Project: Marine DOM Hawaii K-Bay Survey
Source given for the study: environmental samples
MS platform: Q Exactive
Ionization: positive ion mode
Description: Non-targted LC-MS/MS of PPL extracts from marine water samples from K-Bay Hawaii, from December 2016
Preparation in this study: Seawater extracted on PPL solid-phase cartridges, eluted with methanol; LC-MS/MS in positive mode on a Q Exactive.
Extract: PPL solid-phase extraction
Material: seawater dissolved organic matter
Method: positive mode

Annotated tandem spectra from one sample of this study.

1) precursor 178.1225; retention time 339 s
178.1227 (100) = precursor, 119.0492 (50) = C8H7O+ (loss of C3H9N), 91.0543 (16) = C7H7+ (loss of C4H9NO), 120.0525 (5), 133.1010 (2) = C10H13+ (loss of CH3NO), 121.1010 (2), 88.0217 (1), 119.0857 (1), 92.0577 (1), 161.0961 (1), 105.0697 (1), 128.9511 (1), 146.9613 (1), 138.0915 (1)
Annotation: Ion formula C11H16NO+; adduct and structure open. (p = 1.00)

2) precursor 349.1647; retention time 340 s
349.1634 (100) = precursor, 331.1541 (37) = C19H23O5+ (loss of H2O), 285.1486 (25) = C18H21O3+ (loss of CH2O2 + H2O), 303.1593 (23) = C18H23O4+ (loss of CH2O2), 313.1442 (21) = C19H21O4+ (loss of 2 H2O), 257.1538 (19) = C17H21O2+ (loss of C2H4O4), 243.1382 (18) = C16H19O2+, 332.1527 (17), 159.1171 (16) = C12H15+, 157.1017 (16) = C12H13+, 333.1715 (15), 287.1267 (15) = C17H19O4+ (loss of C2H6O2), 289.1446 (15) = C17H21O4+ (loss of C2H4O2), 229.1222 (14) = C15H17O2+
Annotation: Ion formula C19H25O6+; adduct and structure open. (p = 1.00)

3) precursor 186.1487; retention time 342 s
186.1489 (100) = precursor, 137.0961 (93) = C9H13O+ (loss of CH7NO), 109.1013 (85) = C8H13+ (loss of C2H7NO2), 95.0856 (74) = C7H11+ (loss of C3H9NO2), 119.0856 (47) = C9H11+ (loss of CH9NO2), 154.1227 (31) = C9H16NO+ (loss of CH4O), 91.0543 (25) = C7H7+ (loss of C3H13NO2), 93.0700 (23) = C7H9+ (loss of C3H11NO2), 134.0964 (16) = C9H12N+ (loss of CH8O2), 138.0995 (12), 88.0217 (11), 136.1121 (11) = C9H14N+ (loss of CH6O2), 163.9403 (9), 110.1044 (8)
Annotation: C10H20NO2+; most likely C10H19NO2 as [M+H]+. No structure assigned. (p = 0.93).
Candidates for C10H19NO2 [M+H]+, with the chance of each: methyl 2-[1-(aminomethyl)cyclohexyl]acetate, COC(=O)CC1(CN)CCCCC1 (47%); something else (53%)

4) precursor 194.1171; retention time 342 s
194.1176 (100) = precursor, 135.0441 (55) = C8H7O2+ (loss of C3H9N), 136.0475 (6), 107.0493 (5) = C7H7O+ (loss of C4H9NO), 135.0795 (2), 121.1014 (2), 107.0856 (2), 149.0962 (2), 135.1170 (1), 177.0909 (1), 89.0600 (1), 149.0599 (1), 95.0494 (1), 93.0697 (1)
Annotation: Ion formula C11H16NO2+; adduct and structure open. (p = 0.99)

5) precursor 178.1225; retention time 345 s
178.1227 (100) = precursor, 119.0492 (52) = C8H7O+ (loss of C3H9N), 91.0543 (15) = C7H7+ (loss of C4H9NO), 120.0526 (6), 105.0699 (2), 133.1009 (2), 92.0576 (1), 161.0600 (1), 88.0217 (1), 119.0856 (1), 161.0958 (1), 128.9512 (1)
Annotation: Ion formula C11H16NO+; adduct and structure open. (p = 1.00)

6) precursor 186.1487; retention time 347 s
137.0962 (100) = C9H13O+ (loss of CH7NO), 186.1490 (99) = precursor, 109.1013 (86) = C8H13+ (loss of C2H7NO2), 95.0856 (82) = C7H11+ (loss of C3H9NO2), 119.0856 (55) = C9H11+ (loss of CH9NO2), 154.1228 (35) = C9H16NO+ (loss of CH4O), 93.0700 (25) = C7H9+ (loss of C3H11NO2), 91.0543 (23) = C7H7+ (loss of C3H13NO2), 134.0965 (15) = C9H12N+ (loss of CH8O2), 138.0995 (13), 110.1045 (10), 136.1122 (10) = C9H14N+ (loss of CH6O2), 96.0888 (7), 112.1121 (7) = C7H14N+ (loss of C3H6O2)
Annotation: Ion formula C10H20NO2+; adduct and structure open. (p = 1.00)

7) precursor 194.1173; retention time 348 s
194.1176 (100) = precursor, 135.0441 (56) = C8H7O2+ (loss of C3H9N), 136.0475 (6), 107.0491 (4) = C7H7O+ (loss of C4H9NO), 107.0856 (2) = C8H11+ (loss of C3H5NO2), 149.0963 (2) = C10H13O+ (loss of CH3NO), 135.0803 (2), 121.1010 (2), 177.0905 (2), 149.0598 (2), 93.0701 (1), 109.9586 (1), 135.1165 (1), 95.0491 (1)
Annotation: Ion formula C11H16NO2+; adduct and structure open. (p = 0.99)

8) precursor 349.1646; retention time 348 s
349.1635 (100) = precursor, 331.1543 (38) = C19H23O5+ (loss of H2O), 285.1490 (28) = C18H21O3+ (loss of CH2O2 + H2O), 171.1165 (23) = C13H15+, 303.1584 (22) = C18H23O4+ (loss of CH2O2), 313.1428 (22) = C19H21O4+ (loss of 2 H2O), 159.1174 (22) = C12H15+, 289.1438 (21) = C17H21O4+ (loss of C2H4O2), 225.1288 (19) = C16H17O+, 173.0960 (18) = C12H13O+, 257.1535 (18) = C17H21O2+ (loss of C2H4O4), 332.1521 (17), 145.1013 (17) = C11H13+, 229.1229 (17) = C15H17O2+
Annotation: Ion formula C19H25O6+; adduct and structure open. (p = 1.00)

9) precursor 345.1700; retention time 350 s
345.1696 (100) = precursor, 327.1588 (26) = C20H23O4+ (loss of H2O), 299.1639 (19) = C19H23O3+ (loss of CH2O2), 107.0857 (15) = C8H11+, 161.0962 (10) = C11H13O+, 239.1430 (9) = C17H19O+, 171.1172 (9) = C13H15+, 145.1011 (9) = C11H13+, 147.0802 (8) = C10H11O+, 135.0809 (8) = C9H11O+, 293.1392 (8) = C16H21O5+ (loss of C4H4), 281.1538 (7) = C19H21O2+ (loss of CH2O2 + H2O), 311.1478 (7), 299.1298 (7) = C18H19O4+ (loss of C2H6O)
Annotation: Ion formula C20H25O5+; adduct and structure open. (p = 0.99)

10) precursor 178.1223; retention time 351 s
178.1227 (100) = precursor, 119.0492 (51) = C8H7O+ (loss of C3H9N), 91.0543 (15) = C7H7+ (loss of C4H9NO), 120.0527 (5), 105.0700 (2), 133.1011 (2), 128.9507 (1), 88.0217 (1), 119.0856 (1), 92.0576 (1), 161.0962 (1), 105.0336 (1), 137.0963 (1), 146.9613 (1)
Annotation: Ion formula C11H16NO+; adduct and structure open. (p = 1.00)

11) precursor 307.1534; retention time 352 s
307.1522 (100) = precursor, 289.1422 (33) = C17H21O4+ (loss of H2O), 145.1015 (21) = C11H13+, 290.1433 (20), 201.1278 (19) = C14H17O+, 243.1378 (16) = C16H19O2+ (loss of CH2O2 + H2O), 215.1434 (16) = C15H19O+ (loss of C2H4O4), 119.0854 (15) = C9H11+, 247.1326 (15) = C15H19O3+ (loss of C2H4O2), 133.1015 (15) = C10H13+, 107.0856 (14) = C8H11+, 187.1112 (13) = C13H15O+, 201.0908 (9) = C13H13O2+, 171.1170 (9) = C13H15+
Annotation: Ion formula C17H23O5+; adduct and structure open. (p = 1.00)

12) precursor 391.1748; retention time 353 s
149.0235 (100) = C8H5O3+, 391.1740 (18) = precursor, 167.0341 (11) = C8H7O4+, 150.0268 (9), 123.0804 (5) = C8H11O+, 373.1655 (3), 124.0884 (3), 329.1761 (3), 157.1014 (2), 355.1532 (2), 327.1598 (2), 119.0857 (2), 267.1382 (2), 241.1231 (2)
Annotation: Ion formula C21H27O7+; adduct and structure open. (p = 0.99)

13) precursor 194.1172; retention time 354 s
194.1176 (100) = precursor, 135.0441 (55) = C8H7O2+ (loss of C3H9N), 136.0475 (6), 107.0493 (4) = C7H7O+ (loss of C4H9NO), 121.1011 (2), 149.0970 (2), 107.0856 (2), 170.9729 (1), 135.1169 (1), 149.0598 (1), 135.0805 (1), 93.0699 (1), 95.0493 (1), 177.0910 (1)
Annotation: Ion formula C11H16NO2+; adduct and structure open. (p = 0.99)

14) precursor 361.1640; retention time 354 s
361.1631 (100) = precursor, 343.1545 (20) = C20H23O5+ (loss of H2O), 171.1167 (10) = C13H15+, 269.1524 (10) = C18H21O2+ (loss of C2H4O4), 297.1487 (10) = C19H21O3+ (loss of CH2O2 + H2O), 344.1522 (10), 95.0857 (9) = C7H11+, 315.1606 (9) = C19H23O4+ (loss of CH2O2), 151.0759 (6) = C9H11O2+, 157.1015 (6) = C12H13+, 145.1014 (6) = C11H13+, 321.1324 (6) = C17H21O6+ (loss of C3H4), 159.1170 (6) = C12H15+, 283.1330 (5) = C18H19O3+ (loss of C2H6O3)
Annotation: Ion formula C20H25O6+; adduct and structure open. (p = 1.00)

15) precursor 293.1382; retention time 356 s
293.1369 (100) = precursor, 101.0598 (37) = C5H9O2+, 275.1288 (35) = C16H19O4+ (loss of H2O), 159.1170 (30) = C12H15+, 187.1116 (23) = C13H15O+, 189.1278 (23) = C13H17O+, 276.1252 (22), 247.1334 (22) = C15H19O3+ (loss of CH2O2), 135.0805 (22) = C9H11O+, 173.0959 (22) = C12H13O+, 276.1606 (22), 275.1641 (22), 119.0858 (21) = C9H11+, 229.1235 (20) = C15H17O2+ (loss of CH2O2 + H2O)
Annotation: Ion formula C16H21O5+; adduct and structure open. (p = 0.99)

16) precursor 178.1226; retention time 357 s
178.1227 (100) = precursor, 119.0492 (50) = C8H7O+ (loss of C3H9N), 91.0543 (17) = C7H7+ (loss of C4H9NO), 120.0525 (5), 105.0699 (2) = C8H9+ (loss of C3H7NO), 133.1012 (2), 88.0216 (2), 119.0857 (2), 128.9508 (1), 92.0577 (1), 122.0967 (1), 146.9612 (1), 161.0957 (1)
Annotation: Ion formula C11H16NO+; adduct and structure open. (p = 1.00)

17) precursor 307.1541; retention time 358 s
307.1524 (100) = precursor, 289.1436 (26) = C17H21O4+ (loss of H2O), 261.1487 (17) = C16H21O3+ (loss of CH2O2), 187.1115 (16) = C13H15O+, 159.1172 (16) = C12H15+, 173.0967 (16) = C12H13O+, 290.1432 (15), 201.1274 (14) = C14H17O+, 215.1436 (13) = C15H19O+ (loss of C2H4O4), 135.0803 (13) = C9H11O+, 107.0862 (12) = C8H11+, 145.1009 (8) = C11H13+, 262.1466 (8), 119.0856 (8) = C9H11+
Annotation: Ion formula C17H23O5+; adduct and structure open. (p = 1.00)

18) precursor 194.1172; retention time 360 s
194.1176 (100) = precursor, 135.0440 (60) = C8H7O2+ (loss of C3H9N), 136.0475 (6), 107.0491 (5) = C7H7O+ (loss of C4H9NO), 107.0856 (2), 177.0910 (1), 149.0961 (1), 121.1012 (1), 135.0801 (1), 93.0699 (1), 170.9732 (1), 135.1168 (1), 109.9585 (1), 177.1277 (1)
Annotation: Ion formula C11H16NO2+; adduct and structure open. (p = 0.99)

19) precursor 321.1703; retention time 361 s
321.1678 (100) = precursor, 303.1583 (36) = C18H23O4+ (loss of H2O), 257.1534 (27) = C17H21O2+ (loss of CH2O2 + H2O), 275.1637 (21) = C17H23O3+ (loss of CH2O2), 304.1584 (21), 159.1171 (21) = C12H15+, 261.1472 (18) = C16H21O3+ (loss of C2H4O2), 171.1173 (16) = C13H15+, 173.1324 (16) = C13H17+, 305.1384 (16) = C17H21O5+ (loss of CH4), 243.1386 (15) = C16H19O2+ (loss of C2H6O3), 187.1117 (15) = C13H15O+, 229.1213 (15) = C15H17O2+ (loss of C3H8O3), 259.1328 (14) = C16H19O3+ (loss of C2H6O2)
Annotation: Ion formula C18H25O5+; adduct and structure open. (p = 1.00)

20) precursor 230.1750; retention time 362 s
173.1174 (100) = C9H17O3+ (loss of C3H7N), 109.1013 (89) = C8H13+, 172.1333 (42) = C9H18NO2+ (loss of C3H6O), 155.1067 (30) = C9H15O2+ (loss of C3H9NO), 174.1203 (12), 119.0858 (10) = C9H11+, 110.1045 (9), 137.0961 (8) = C9H13O+ (loss of C3H11NO2), 95.0856 (6) = C7H11+, 111.0806 (6) = C7H11O+, 185.1327 (5), 156.1099 (5), 148.0870 (5), 81.0701 (4) = C6H9+
Annotation: Ion formula C12H24NO3+; adduct and structure open. (p = 0.94)

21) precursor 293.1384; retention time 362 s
101.0598 (100) = C5H9O2+, 293.1368 (85) = precursor, 252.1578 (25), 248.1281 (23), 275.1286 (21) = C16H19O4+ (loss of H2O), 187.1120 (20) = C13H15O+, 247.1328 (20) = C15H19O3+ (loss of CH2O2), 145.1012 (20) = C11H13+, 229.1223 (19) = C15H17O2+ (loss of CH2O2 + H2O), 171.1170 (17) = C13H15+, 233.1165 (17) = C14H17O3+ (loss of C2H4O2), 173.0964 (17) = C12H13O+, 276.1252 (10), 166.1229 (9)
Annotation: Ion formula C16H21O5+; adduct and structure open. (p = 0.98)

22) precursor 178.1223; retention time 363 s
178.1227 (100) = precursor, 119.0492 (48) = C8H7O+ (loss of C3H9N), 91.0543 (16) = C7H7+ (loss of C4H9NO), 120.0526 (4), 133.1012 (1), 119.0856 (1), 128.9508 (1), 92.0577 (1), 105.0701 (1), 94.0653 (1), 88.0217 (1), 161.0962 (1)
Annotation: Ion formula C11H16NO+; adduct and structure open. (p = 1.00)

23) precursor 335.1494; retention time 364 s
335.1481 (100) = precursor, 317.1393 (37) = C18H21O5+ (loss of H2O), 289.1438 (23) = C17H21O4+ (loss of CH2O2), 317.1758 (20), 271.1331 (20) = C17H19O3+ (loss of CH2O2 + H2O), 171.1173 (18) = C13H15+, 271.1693 (18), 243.1384 (18) = C16H19O2+ (loss of C2H4O4), 215.1082 (16) = C14H15O2+, 187.1121 (16) = C13H15O+, 119.0861 (16) = C9H11+, 173.0973 (15) = C12H13O+, 255.1393 (15) = C17H19O2+ (loss of CH4O4), 299.1637 (14)
Annotation: Ion formula C18H23O6+; adduct and structure open. (p = 0.99)

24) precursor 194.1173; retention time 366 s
194.1177 (100) = precursor, 135.0441 (56) = C8H7O2+ (loss of C3H9N), 136.0475 (6), 107.0492 (4) = C7H7O+ (loss of C4H9NO), 149.0961 (2), 121.1012 (2), 107.0858 (2), 149.1326 (1), 135.0803 (1), 93.0700 (1), 135.1171 (1), 159.1170 (1), 177.0911 (1), 121.0648 (1)
Annotation: Ion formula C11H16NO2+; adduct and structure open. (p = 0.99)

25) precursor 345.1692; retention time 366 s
345.1686 (100) = precursor, 299.1641 (13) = C19H23O3+ (loss of CH2O2), 327.1583 (12) = C20H23O4+ (loss of H2O), 281.1543 (11) = C19H21O2+ (loss of CH2O2 + H2O), 105.0700 (6) = C8H9+, 305.1374 (5) = C17H21O5+ (loss of C3H4), 173.0967 (5) = C12H13O+, 203.1065 (4) = C13H15O2+, 301.1777 (4), 183.1164 (4) = C14H15+, 97.0648 (4) = C6H9O+, 119.0861 (4) = C9H11+, 157.1009 (4) = C12H13+, 328.1575 (4)
Annotation: Ion formula C20H25O5+; adduct and structure open. (p = 0.99)

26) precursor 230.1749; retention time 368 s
173.1174 (100) = C9H17O3+ (loss of C3H7N), 109.1013 (93) = C8H13+, 172.1333 (47) = C9H18NO2+ (loss of C3H6O), 155.1068 (36) = C9H15O2+ (loss of C3H9NO), 174.1208 (14), 119.0855 (9) = C9H11+, 110.1046 (9), 137.0962 (7) = C9H13O+ (loss of C3H11NO2), 95.0858 (6) = C7H11+, 156.1103 (4), 83.0856 (4), 81.0702 (3), 154.1225 (3), 91.0543 (3)
Annotation: Ion formula C12H24NO3+; adduct and structure open. (p = 0.94)

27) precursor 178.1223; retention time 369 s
178.1227 (100) = precursor, 119.0492 (48) = C8H7O+ (loss of C3H9N), 91.0543 (15) = C7H7+ (loss of C4H9NO), 120.0525 (4), 94.0652 (2), 88.0217 (2), 133.1011 (1), 92.0577 (1), 137.0964 (1), 119.0855 (1), 128.9509 (1), 105.0702 (1), 161.0963 (1), 146.9613 (1)
Annotation: Ion formula C11H16NO+; adduct and structure open. (p = 1.00)

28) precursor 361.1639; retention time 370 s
361.1629 (100) = precursor, 343.1543 (22) = C20H23O5+ (loss of H2O), 297.1481 (11) = C19H21O3+ (loss of CH2O2 + H2O), 315.1576 (10) = C19H23O4+ (loss of CH2O2), 343.1906 (8), 269.1536 (6) = C18H21O2+ (loss of C2H4O4), 255.1384 (5) = C17H19O2+, 137.0966 (5) = C9H13O+, 299.1626 (5) = C19H23O3+ (loss of CH2O3), 161.0961 (5) = C11H13O+, 344.1529 (5), 301.1441 (5) = C18H21O4+ (loss of C2H4O2), 147.0803 (5) = C10H11O+, 187.1123 (5) = C13H15O+
Annotation: Ion formula C20H25O6+; adduct and structure open. (p = 0.99)

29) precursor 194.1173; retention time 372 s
194.1176 (100) = precursor, 135.0440 (54) = C8H7O2+ (loss of C3H9N), 136.0475 (6), 107.0490 (5) = C7H7O+ (loss of C4H9NO), 107.0856 (2), 149.0964 (2), 135.1166 (1), 135.0801 (1), 121.1010 (1), 177.0909 (1), 170.9733 (1), 149.0598 (1), 91.0543 (1), 177.1271 (1)
Annotation: Ion formula C11H16NO2+; adduct and structure open. (p = 0.99)

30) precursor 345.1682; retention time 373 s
345.1687 (100) = precursor, 327.1592 (15) = C20H23O4+ (loss of H2O), 299.1635 (14) = C19H23O3+ (loss of CH2O2), 135.0806 (7) = C9H11O+, 311.1480 (6), 328.1569 (6), 105.0697 (6) = C8H9+, 225.1281 (6) = C16H17O+, 305.1363 (5), 157.1012 (5) = C12H13+, 171.1169 (5) = C13H15+, 145.1015 (5) = C11H13+, 143.0853 (5) = C11H11+, 95.0855 (5) = C7H11+
Annotation: Best ion formula, uncertain: C20H25O5+. (p = 0.89)
